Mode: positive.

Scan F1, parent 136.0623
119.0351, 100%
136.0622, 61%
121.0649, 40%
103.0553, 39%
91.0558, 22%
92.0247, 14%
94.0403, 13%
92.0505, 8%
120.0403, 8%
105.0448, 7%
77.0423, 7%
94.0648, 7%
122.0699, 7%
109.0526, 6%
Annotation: The ion is C5H6N5+. (p = 1.00). RT = 0.3 min.
Peak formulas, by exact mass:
- 136.0622 C5H6N5+ (precursor)
- 119.0351 C5H3N4+ (loss of NH3)
- 94.0403 C4H4N3+ (loss of CH2N2)
- 92.0247 C4H2N3+ (loss of CH4N2)

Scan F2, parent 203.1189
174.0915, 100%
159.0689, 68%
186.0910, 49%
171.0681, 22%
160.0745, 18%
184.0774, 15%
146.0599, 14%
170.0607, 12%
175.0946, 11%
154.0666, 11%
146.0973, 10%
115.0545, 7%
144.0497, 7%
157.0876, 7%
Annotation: Likely formula C12H14N2O ([M+H]+, ion C12H15N2O+). (p = 0.99). RT = 0.5 min.
Structure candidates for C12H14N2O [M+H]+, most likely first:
- 1-methyl-2,3,4,9-tetrahydro-1H-pyrido[3,4-b]indol-6-ol, CC1NCCc2c1[nH]c1ccc(O)cc21 0.24
- Tetrahydroharmol, CC1NCCc2c1[nH]c1cc(O)ccc21 0.13
- 1,2,3,4,5,6-hexahydroazepino[4,5-b]indol-10-ol, Oc1cccc2[nH]c3c(c12)CCNCC3 0.03
- other 0.60
Peak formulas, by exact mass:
- 186.0910 C12H12NO+ (loss of NH3)
- 174.0915 C11H12NO+ (loss of CH3N)
- 171.0681 C11H9NO+•
- 159.0689 C10H9NO+•
- 154.0666 C11H8N+ (loss of CH7NO)
- 146.0973 C10H12N+ (loss of C2H3NO)
- 146.0599 C9H8NO+ (loss of C3H7N)
- 115.0545 C9H7+ (loss of C3H8N2O)

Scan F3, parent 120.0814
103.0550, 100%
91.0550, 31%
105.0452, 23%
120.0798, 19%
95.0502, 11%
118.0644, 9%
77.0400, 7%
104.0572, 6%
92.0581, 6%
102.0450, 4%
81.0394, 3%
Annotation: The ion is C8H10N+. Possibly formed in the source. (p = 1.00). RT = 0.5 min.
Peak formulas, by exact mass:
- 120.0798 C8H10N+ (precursor)
- 103.0550 C8H7+ (loss of NH3)
- 91.0550 C7H7+ (loss of CH3N)
- 77.0400 C6H5+ (loss of C2H5N)

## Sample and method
Organism: Solanum lycopersicum
Instrument: maXis
Study design: Tomato samples from different sources (grocery store, farmer's market, home garden), product types (fresh, canned, sundried) and ripening days were profiled by untargeted LC-MS/MS for a food metabolomics class. The design allows comparison of storage time and product type.
Organic: yes
Setting: Grocery Store
Method: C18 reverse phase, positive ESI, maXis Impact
Time: day 3
Treatment: fresh
Extract: ethanol-water (19:1)
Material: tomato fruit
Strain: cherry tomato
Dataset: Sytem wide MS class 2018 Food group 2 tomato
Keywords: tomato, food, GFOP
